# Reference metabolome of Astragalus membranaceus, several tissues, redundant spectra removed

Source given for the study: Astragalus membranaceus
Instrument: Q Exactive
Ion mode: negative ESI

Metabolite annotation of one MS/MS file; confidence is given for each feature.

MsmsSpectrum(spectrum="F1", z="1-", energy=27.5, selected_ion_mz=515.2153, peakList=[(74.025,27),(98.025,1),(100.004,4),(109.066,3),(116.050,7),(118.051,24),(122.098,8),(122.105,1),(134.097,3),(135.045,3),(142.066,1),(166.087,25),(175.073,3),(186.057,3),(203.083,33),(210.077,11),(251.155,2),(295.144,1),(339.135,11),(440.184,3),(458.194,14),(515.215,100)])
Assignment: C25H31N4O8-; most likely C25H32N4O8 as [M-H]-. No structure assigned. Class: Carboxylic acids and derivatives. (p = 0.97).
Peak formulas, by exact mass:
m/z 74.025 C2H4NO2-
m/z 98.025 C4H4NO2-
m/z 100.004 C3H2NO3-
m/z 109.066 C7H9O-
m/z 116.050 C8H6N-
m/z 118.051 C4H8NO3-
m/z 122.098 C8H12N-
m/z 134.097 C9H12N-
m/z 135.045 C8H7O2-
m/z 142.066 C10H8N-
m/z 166.087 C9H12NO2-
m/z 175.073 C6H11N2O4-
m/z 186.057 C11H8NO2-
m/z 203.083 C11H11N2O2-
m/z 210.077 C10H12NO4-
m/z 251.155 C17H19N2-
m/z 339.135 C19H19N2O4-
m/z 440.184 C23H26N3O6- (C2H5NO2 lost)
m/z 458.194 C23H28N3O7- (C2H3NO lost)
m/z 515.215 C25H31N4O8- precursor

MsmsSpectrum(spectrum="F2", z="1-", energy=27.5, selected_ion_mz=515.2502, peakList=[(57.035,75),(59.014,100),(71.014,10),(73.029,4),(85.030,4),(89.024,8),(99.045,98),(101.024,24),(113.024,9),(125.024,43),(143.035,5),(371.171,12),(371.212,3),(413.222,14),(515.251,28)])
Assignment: C25H39O11-; most likely C25H40O11 as [M-H]-. No structure assigned. Class: Saccharolipids. (p = 0.99).
Peak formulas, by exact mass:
m/z 57.035 C3H5O-
m/z 59.014 C2H3O2-
m/z 71.014 C3H3O2-
m/z 73.029 C3H5O2-
m/z 85.030 C4H5O2-
m/z 89.024 C3H5O3-
m/z 99.045 C5H7O2-
m/z 101.024 C4H5O3-
m/z 113.024 C5H5O3-
m/z 125.024 C6H5O3-
m/z 143.035 C6H7O4-
m/z 371.171 C18H27O8-
m/z 515.251 C25H39O11- precursor

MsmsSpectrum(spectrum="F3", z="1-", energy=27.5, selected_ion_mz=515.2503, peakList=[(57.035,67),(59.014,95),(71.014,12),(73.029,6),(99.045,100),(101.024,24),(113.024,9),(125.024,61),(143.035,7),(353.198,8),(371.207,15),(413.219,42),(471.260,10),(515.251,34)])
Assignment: Composition C25H39O11-; not identified further. Class: Saccharolipids. (p = 1.00).
Peak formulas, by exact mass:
m/z 57.035 C3H5O-
m/z 59.014 C2H3O2-
m/z 71.014 C3H3O2-
m/z 73.029 C3H5O2-
m/z 99.045 C5H7O2-
m/z 101.024 C4H5O3-
m/z 113.024 C5H5O3-
m/z 125.024 C6H5O3-
m/z 143.035 C6H7O4-
m/z 353.198 C19H29O6-
m/z 371.207 C19H31O7-
m/z 413.219 C21H33O8-
m/z 471.260 C24H39O9- (CO2 lost)
m/z 515.251 C25H39O11- precursor

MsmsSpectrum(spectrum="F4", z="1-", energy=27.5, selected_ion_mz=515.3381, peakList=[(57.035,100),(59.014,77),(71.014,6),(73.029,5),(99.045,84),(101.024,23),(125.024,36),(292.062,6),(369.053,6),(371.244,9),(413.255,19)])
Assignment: C31H47O6-; most likely C31H48O6 as [M-H]-. No structure assigned. (p = 0.96).
Peak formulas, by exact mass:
m/z 57.035 C3H5O-
m/z 59.014 C2H3O2-
m/z 71.014 C3H3O2-
m/z 73.029 C3H5O2-
m/z 99.045 C5H7O2-
m/z 101.024 C4H5O3-
m/z 125.024 C6H5O3-
m/z 371.244 C20H35O6-

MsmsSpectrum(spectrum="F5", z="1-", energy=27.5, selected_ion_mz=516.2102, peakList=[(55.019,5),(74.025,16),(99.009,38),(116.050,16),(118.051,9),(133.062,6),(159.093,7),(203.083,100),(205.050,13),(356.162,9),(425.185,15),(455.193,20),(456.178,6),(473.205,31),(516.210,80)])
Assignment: C24H30N5O8-; most likely C24H31N5O8 as [M-H]-. No structure assigned. Class: Carboxylic acids and derivatives. (p = 0.96).
Peak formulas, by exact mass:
m/z 55.019 C3H3O-
m/z 74.025 C2H4NO2-
m/z 99.009 C4H3O3-
m/z 116.050 C8H6N-
m/z 118.051 C4H8NO3-
m/z 133.062 C4H9N2O3-
m/z 159.093 C10H11N2-
m/z 203.083 C11H11N2O2-
m/z 205.050 C11H9O4-
m/z 356.162 C19H22N3O4-
m/z 425.185 C22H25N4O5- (C2H5NO3 lost)
m/z 455.193 C23H27N4O6- (CH3NO2 lost)
m/z 456.178 C23H26N3O7- (CH4N2O lost)
m/z 473.205 C23H29N4O7- (HNCO lost)
m/z 516.210 C24H30N5O8- precursor

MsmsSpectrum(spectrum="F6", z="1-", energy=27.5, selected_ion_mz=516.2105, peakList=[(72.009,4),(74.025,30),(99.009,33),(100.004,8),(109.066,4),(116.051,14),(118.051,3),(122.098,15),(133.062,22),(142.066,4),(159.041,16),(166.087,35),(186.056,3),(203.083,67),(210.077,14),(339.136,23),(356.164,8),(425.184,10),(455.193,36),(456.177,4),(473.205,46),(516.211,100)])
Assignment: C24H30N5O8-; most likely C24H31N5O8 as [M-H]-. No structure assigned. Class: Carboxylic acids and derivatives. (p = 0.94).
Peak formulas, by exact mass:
m/z 72.009 C2H2NO2-
m/z 74.025 C2H4NO2-
m/z 99.009 C4H3O3-
m/z 100.004 C3H2NO3-
m/z 109.066 C7H9O-
m/z 116.051 C8H6N-
m/z 118.051 C4H8NO3-
m/z 122.098 C8H12N-
m/z 133.062 C4H9N2O3-
m/z 142.066 C10H8N-
m/z 159.041 C5H7N2O4-
m/z 166.087 C9H12NO2-
m/z 186.056 C11H8NO2-
m/z 203.083 C11H11N2O2-
m/z 210.077 C10H12NO4-
m/z 339.136 C19H19N2O4-
m/z 425.184 C22H25N4O5- (C2H5NO3 lost)
m/z 455.193 C23H27N4O6- (CH3NO2 lost)
m/z 456.177 C23H26N3O7- (CH4N2O lost)
m/z 473.205 C23H29N4O7- (HNCO lost)
m/z 516.211 C24H30N5O8- precursor

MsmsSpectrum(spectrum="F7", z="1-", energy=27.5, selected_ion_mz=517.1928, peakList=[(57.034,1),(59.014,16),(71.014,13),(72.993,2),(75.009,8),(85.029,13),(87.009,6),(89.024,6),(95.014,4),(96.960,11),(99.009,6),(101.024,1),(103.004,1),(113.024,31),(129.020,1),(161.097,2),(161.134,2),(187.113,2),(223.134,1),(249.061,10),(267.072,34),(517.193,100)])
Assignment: C23H33O13-; most likely C23H34O13 as [M-H]-. No structure assigned. (p = 0.96).
Peak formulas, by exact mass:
m/z 57.034 C3H5O-
m/z 59.014 C2H3O2-
m/z 71.014 C3H3O2-
m/z 72.993 C2HO3-
m/z 75.009 C2H3O3-
m/z 85.029 C4H5O2-
m/z 87.009 C3H3O3-
m/z 89.024 C3H5O3-
m/z 95.014 C5H3O2-
m/z 99.009 C4H3O3-
m/z 101.024 C4H5O3-
m/z 103.004 C3H3O4-
m/z 113.024 C5H5O3-
m/z 129.020 C5H5O4-
m/z 161.097 C11H13O-
m/z 161.134 C12H17-
m/z 187.113 C13H15O-
m/z 267.072 C9H15O9-
m/z 517.193 C23H33O13- precursor

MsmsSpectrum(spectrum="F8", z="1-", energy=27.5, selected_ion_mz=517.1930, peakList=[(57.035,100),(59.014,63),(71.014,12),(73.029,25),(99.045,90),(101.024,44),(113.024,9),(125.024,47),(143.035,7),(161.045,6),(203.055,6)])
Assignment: Composition C23H33O13-; not identified further. (p = 1.00).
Peak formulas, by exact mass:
m/z 57.035 C3H5O-
m/z 59.014 C2H3O2-
m/z 71.014 C3H3O2-
m/z 73.029 C3H5O2-
m/z 99.045 C5H7O2-
m/z 101.024 C4H5O3-
m/z 113.024 C5H5O3-
m/z 125.024 C6H5O3-
m/z 143.035 C6H7O4-
m/z 161.045 C6H9O5-
m/z 203.055 C8H11O6-
